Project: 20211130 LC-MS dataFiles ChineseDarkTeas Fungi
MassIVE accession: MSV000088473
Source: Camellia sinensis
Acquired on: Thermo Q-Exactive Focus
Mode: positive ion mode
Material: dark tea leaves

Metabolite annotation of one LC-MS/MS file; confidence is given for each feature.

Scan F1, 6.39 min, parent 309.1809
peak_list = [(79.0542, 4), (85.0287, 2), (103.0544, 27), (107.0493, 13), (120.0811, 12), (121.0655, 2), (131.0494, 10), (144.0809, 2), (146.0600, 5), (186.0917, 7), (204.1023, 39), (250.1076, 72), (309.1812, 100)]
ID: Ion C16H25N2O4+, likely [M]+ of C16H25N2O4; structure open.
Possible structures for C16H25N2O4 [M]+ (probability): 0.21 C[N+](C)(C)CC(O)CC(=O)NC(Cc1ccccc1)C(=O)O (in silico); 0.79 not listed
Annotated peaks: 309.1812 = C16H25N2O4+ precursor; 250.1076 = C13H16NO4+ (C3H9N lost); 204.1023 = C12H14NO2+ (C4H11NO2 lost); 146.0600 = C9H8NO+ (C7H17NO3 lost); 131.0494 = C9H7O+ (C7H18N2O3 lost); 120.0811 = C8H10N+ (C8H15NO4 lost); 107.0493 = C7H7O+; 103.0544 = C8H7+; 79.0542 = C6H7+

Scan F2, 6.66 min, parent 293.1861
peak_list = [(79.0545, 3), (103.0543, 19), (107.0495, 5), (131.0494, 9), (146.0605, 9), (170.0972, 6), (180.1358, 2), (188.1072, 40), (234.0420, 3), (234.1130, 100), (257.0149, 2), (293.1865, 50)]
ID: Ion C16H25N2O3+, likely [M]+ of C16H25N2O3; structure open.
Possible structures for C16H25N2O3 [M]+ (probability): 0.22 C[N+](C)(C)CCCC(=O)NC(Cc1ccccc1)C(=O)O (in silico); 0.78 not listed
Annotated peaks: 293.1865 = C16H25N2O3+ precursor; 234.1130 = C13H16NO3+ (C3H9N lost); 188.1072 = C12H14NO+ (C4H11NO2 lost); 146.0605 = C9H8NO+ (C7H17NO2 lost); 131.0494 = C9H7O+ (C7H18N2O2 lost); 107.0495 = C7H7O+ (C9H18N2O2 lost); 103.0543 = C8H7+ (C8H18N2O3 lost)

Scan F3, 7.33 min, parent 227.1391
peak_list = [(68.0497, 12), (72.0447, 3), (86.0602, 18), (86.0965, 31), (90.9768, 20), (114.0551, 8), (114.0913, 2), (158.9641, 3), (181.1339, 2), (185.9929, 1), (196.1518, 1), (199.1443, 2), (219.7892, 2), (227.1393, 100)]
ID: Ion C11H19N2O3+, likely [M+H]+ of C11H18N2O3; structure open. Likely class: Carboxylic acids and derivatives.
Possible structures for C11H18N2O3 [M+H]+ (probability): 0.23 CC(C)CC1NC(=O)C2C(O)CCN2C1=O; 0.14 cyclo(L-Leu-L-4-Hyp), CC(C)CC1NC(=O)C2CC(O)CN2C1=O; 0.04 CC(C)CC1N=C(O)C2CCC(O)N2C1=O; 0.59 not listed
Annotated peaks: 227.1393 = C11H19N2O3+ precursor; 199.1443 = C10H19N2O2+ (CO lost); 181.1339 = C10H17N2O+ (CH2O2 lost); 114.0913 = C6H12NO+ (C5H7NO2 lost); 114.0551 = C5H8NO2+ (C6H11NO lost); 86.0965 = C5H12N+ (C6H7NO3 lost); 86.0602 = C4H8NO+ (C7H11NO2 lost); 72.0447 = C3H6NO+ (C8H13NO2 lost); 68.0497 = C4H6N+ (C7H13NO3 lost)

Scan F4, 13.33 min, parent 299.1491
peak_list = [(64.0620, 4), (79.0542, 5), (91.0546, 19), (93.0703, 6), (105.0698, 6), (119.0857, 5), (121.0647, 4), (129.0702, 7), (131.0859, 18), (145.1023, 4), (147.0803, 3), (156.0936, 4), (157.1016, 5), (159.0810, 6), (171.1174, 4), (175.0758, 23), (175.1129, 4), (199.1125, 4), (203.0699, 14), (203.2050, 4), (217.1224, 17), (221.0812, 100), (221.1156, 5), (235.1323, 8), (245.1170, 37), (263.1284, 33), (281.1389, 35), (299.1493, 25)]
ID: Ion C15H23O6+, likely [M+H]+ of C15H22O6; structure open.
Annotated peaks: 299.1493 = C15H23O6+ precursor; 281.1389 = C15H21O5+ (H2O lost); 263.1284 = C15H19O4+ (2 H2O lost); 245.1170 = C15H17O3+ (3 H2O lost); 221.0812 = C12H13O4+ (C3H10O2 lost); 217.1224 = C14H17O2+ (CH6O4 lost); 203.0699 = C12H11O3+ (C3H12O3 lost); 175.1129 = C12H15O+ (C3H8O5 lost); 171.1174 = C13H15+ (C2H8O6 lost); 159.0810 = C11H11O+ (C4H12O5 lost); 157.1016 = C12H13+ (C3H10O6 lost); 131.0859 = C10H11+ (C5H12O6 lost); 129.0702 = C10H9+ (C5H14O6 lost); 119.0857 = C9H11+ (C6H12O6 lost); 105.0698 = C8H9+ (C7H14O6 lost); 93.0703 = C7H9+; 91.0546 = C7H7+; 79.0542 = C6H7+

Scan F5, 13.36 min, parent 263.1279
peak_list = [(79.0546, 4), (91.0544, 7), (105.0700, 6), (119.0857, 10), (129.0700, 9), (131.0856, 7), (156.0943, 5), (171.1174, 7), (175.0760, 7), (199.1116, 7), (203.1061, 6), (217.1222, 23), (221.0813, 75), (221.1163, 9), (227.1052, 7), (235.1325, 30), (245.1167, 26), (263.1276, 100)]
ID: The ion is C15H19O4+. Possibly an in-source product of F4.
Annotated peaks: 263.1276 = C15H19O4+ precursor; 235.1325 = C14H19O3+ (CO lost); 221.0813 = C12H13O4+ (C3H6 lost); 217.1222 = C14H17O2+ (CH2O2 lost); 203.1061 = C13H15O2+ (C2H4O2 lost); 199.1116 = C14H15O+ (CH2O2 + H2O lost); 175.0760 = C11H11O2+ (C4H8O2 lost); 171.1174 = C13H15+ (C2H4O4 lost); 131.0856 = C10H11+ (C5H8O4 lost); 129.0700 = C10H9+ (C5H10O4 lost); 119.0857 = C9H11+ (C6H8O4 lost); 105.0700 = C8H9+ (C7H10O4 lost); 91.0544 = C7H7+ (C8H12O4 lost); 79.0546 = C6H7+ (C9H12O4 lost)

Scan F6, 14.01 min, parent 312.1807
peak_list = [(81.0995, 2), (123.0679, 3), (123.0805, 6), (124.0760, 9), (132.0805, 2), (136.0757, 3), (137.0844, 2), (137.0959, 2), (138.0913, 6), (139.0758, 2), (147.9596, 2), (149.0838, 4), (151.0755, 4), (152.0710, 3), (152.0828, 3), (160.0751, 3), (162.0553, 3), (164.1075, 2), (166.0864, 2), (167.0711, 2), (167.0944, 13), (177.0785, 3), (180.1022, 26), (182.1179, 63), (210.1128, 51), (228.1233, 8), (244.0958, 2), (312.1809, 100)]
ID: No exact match. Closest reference: 1-[4,5-bis(hydroxymethyl)-3-methoxy-2-methylphenoxy]-3-methylbutane-2,3-diol, COc1c(C)c(OCC(O)C(C)(C)O)cc(CO)c1CO ([M+H-H2O]+ 283.1540), shifted by +29.0265 (+CH3N). That gives C16H26NO5+. The scaffold is a hypothesis.
Annotated peaks: 312.1809 = C16H26NO5+ precursor; 210.1128 = C11H16NO3+ (C5H10O2 lost); 182.1179 = C10H16NO2+ (C6H10O3 lost); 180.1022 = C10H14NO2+ (C6H12O3 lost); 167.0944 = C9H13NO2+•; 166.0864 = C9H12NO2+ (C7H14O3 lost); 164.1075 = C10H14NO+ (C6H12O4 lost); 152.0710 = C8H10NO2+ (C8H16O3 lost); 151.0755 = C9H11O2+ (C7H15NO3 lost); 139.0758 = C8H11O2+ (C8H15NO3 lost); 138.0913 = C8H12NO+ (C8H14O4 lost); 136.0757 = C8H10NO+ (C8H16O4 lost); 132.0805 = C9H10N+ (C7H16O5 lost); 124.0760 = C7H10NO+ (C9H16O4 lost); 123.0805 = C8H11O+ (C8H15NO4 lost)

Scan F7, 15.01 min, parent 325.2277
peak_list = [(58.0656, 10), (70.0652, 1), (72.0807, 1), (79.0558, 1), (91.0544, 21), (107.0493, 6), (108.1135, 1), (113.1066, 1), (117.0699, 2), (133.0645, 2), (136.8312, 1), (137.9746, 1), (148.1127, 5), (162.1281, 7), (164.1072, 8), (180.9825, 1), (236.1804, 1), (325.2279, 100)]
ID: The ion is C21H29N2O+.
Annotated peaks: 325.2279 = C21H29N2O+ precursor; 164.1072 = C10H14NO+ (C11H15N lost); 162.1281 = C11H16N+ (C10H13NO lost); 148.1127 = C10H14N+ (C11H15NO lost); 133.0645 = C9H9O+ (C12H20N2 lost); 117.0699 = C9H9+; 113.1066 = C6H13N2+; 107.0493 = C7H7O+; 91.0544 = C7H7+; 72.0807 = C4H10N+; 70.0652 = C4H8N+; 58.0656 = C3H8N+

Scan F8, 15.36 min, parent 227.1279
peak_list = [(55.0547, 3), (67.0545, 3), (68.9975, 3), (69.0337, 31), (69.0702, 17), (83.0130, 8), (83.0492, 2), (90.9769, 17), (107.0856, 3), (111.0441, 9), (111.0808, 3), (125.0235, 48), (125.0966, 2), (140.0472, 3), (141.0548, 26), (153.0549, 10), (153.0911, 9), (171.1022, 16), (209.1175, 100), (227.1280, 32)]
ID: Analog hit: LL-P880gamma | CCCC(O)C(O)c1cc(OC)cc(=O)o1 | [M+H]+ | delta -1.9793 | +CH2 -O. So [M+H]+ of C12H18O4. The scaffold is a hypothesis.
Annotated peaks: 227.1280 = C12H19O4+ precursor; 209.1175 = C12H17O3+ (H2O lost); 153.0549 = C8H9O3+ (C4H10O lost); 141.0548 = C7H9O3+ (C5H10O lost); 125.0235 = C6H5O3+ (C6H14O lost); 111.0441 = C6H7O2+ (C6H12O2 lost); 83.0492 = C5H7O+ (C7H12O3 lost); 69.0702 = C5H9+ (C7H10O4 lost); 69.0337 = C4H5O+ (C8H14O3 lost); 68.9975 = C3HO2+ (C9H18O2 lost); 67.0545 = C5H7+ (C7H12O4 lost); 55.0547 = C4H7+ (C8H12O4 lost)

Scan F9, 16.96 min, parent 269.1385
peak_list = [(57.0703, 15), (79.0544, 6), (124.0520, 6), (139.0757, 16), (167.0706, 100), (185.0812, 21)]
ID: The ion is C14H21O5+.
Annotated peaks: 185.0812 = C9H13O4+ (C5H8O lost); 167.0706 = C9H11O3+ (C5H10O2 lost); 139.0757 = C8H11O2+ (C6H10O3 lost); 79.0544 = C6H7+ (C8H14O5 lost); 57.0703 = C4H9+

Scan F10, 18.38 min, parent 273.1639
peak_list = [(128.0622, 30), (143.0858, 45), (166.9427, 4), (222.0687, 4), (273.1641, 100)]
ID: The ion is C21H21+.
Annotated peaks: 273.1641 = C21H21+ precursor; 143.0858 = C11H11+ (C10H10 lost); 128.0622 = C10H8+•

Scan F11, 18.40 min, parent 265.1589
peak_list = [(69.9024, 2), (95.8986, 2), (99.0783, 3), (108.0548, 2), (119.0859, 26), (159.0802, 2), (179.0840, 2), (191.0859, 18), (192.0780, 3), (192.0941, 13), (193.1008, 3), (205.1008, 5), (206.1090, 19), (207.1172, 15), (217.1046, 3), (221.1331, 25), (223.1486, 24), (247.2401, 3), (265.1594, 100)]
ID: The ion is C19H21O+.
Annotated peaks: 265.1594 = C19H21O+ precursor; 223.1486 = C17H19+ (C2H2O lost); 221.1331 = C17H17+ (C2H4O lost); 207.1172 = C16H15+ (C3H6O lost); 206.1090 = C16H14+•; 205.1008 = C16H13+ (C3H8O lost); 193.1008 = C15H13+ (C4H8O lost); 192.0941 = C15H12+•; 191.0859 = C15H11+ (C4H10O lost); 159.0802 = C11H11O+ (C8H10 lost); 119.0859 = C9H11+ (C10H10O lost)

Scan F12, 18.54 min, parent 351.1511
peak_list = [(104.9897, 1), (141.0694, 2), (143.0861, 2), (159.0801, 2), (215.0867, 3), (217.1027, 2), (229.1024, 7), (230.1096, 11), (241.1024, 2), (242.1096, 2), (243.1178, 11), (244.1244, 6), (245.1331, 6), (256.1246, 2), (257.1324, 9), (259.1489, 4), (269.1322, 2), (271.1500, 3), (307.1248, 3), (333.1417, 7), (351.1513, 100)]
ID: The ion is best explained as C22H24O2P+.

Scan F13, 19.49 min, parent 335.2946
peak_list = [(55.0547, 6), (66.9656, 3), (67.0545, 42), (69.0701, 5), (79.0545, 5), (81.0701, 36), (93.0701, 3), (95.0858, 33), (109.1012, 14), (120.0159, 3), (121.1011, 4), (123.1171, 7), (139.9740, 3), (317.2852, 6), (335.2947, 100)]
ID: The ion is C22H39O2+.
Annotated peaks: 335.2947 = C22H39O2+ precursor; 317.2852 = C22H37O+ (H2O lost); 123.1171 = C9H15+; 121.1011 = C9H13+; 109.1012 = C8H13+; 95.0858 = C7H11+; 93.0701 = C7H9+; 81.0701 = C6H9+; 79.0545 = C6H7+; 69.0701 = C5H9+; 67.0545 = C5H7+; 55.0547 = C4H7+

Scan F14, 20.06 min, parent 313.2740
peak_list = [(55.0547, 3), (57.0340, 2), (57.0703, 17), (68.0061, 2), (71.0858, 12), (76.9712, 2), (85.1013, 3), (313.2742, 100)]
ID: The ion is C19H37O3+.
Annotated peaks: 313.2742 = C19H37O3+ precursor; 85.1013 = C6H13+; 71.0858 = C5H11+; 57.0703 = C4H9+; 57.0340 = C3H5O+; 55.0547 = C4H7+

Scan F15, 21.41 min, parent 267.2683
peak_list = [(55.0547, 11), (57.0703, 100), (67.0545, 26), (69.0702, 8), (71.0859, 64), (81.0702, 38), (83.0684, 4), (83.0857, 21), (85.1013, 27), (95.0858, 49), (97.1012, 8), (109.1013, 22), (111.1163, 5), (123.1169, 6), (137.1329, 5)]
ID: The ion is C18H35O+. Likely class: Fatty Acyls.
Annotated peaks: 137.1329 = C10H17+ (C8H18O lost); 123.1169 = C9H15+ (C9H20O lost); 111.1163 = C8H15+ (C10H20O lost); 109.1013 = C8H13+ (C10H22O lost); 97.1012 = C7H13+ (C11H22O lost); 95.0858 = C7H11+ (C11H24O lost); 85.1013 = C6H13+ (C12H22O lost); 83.0857 = C6H11+ (C12H24O lost); 81.0702 = C6H9+ (C12H26O lost); 71.0859 = C5H11+ (C13H24O lost); 69.0702 = C5H9+ (C13H26O lost); 67.0545 = C5H7+; 57.0703 = C4H9+; 55.0547 = C4H7+
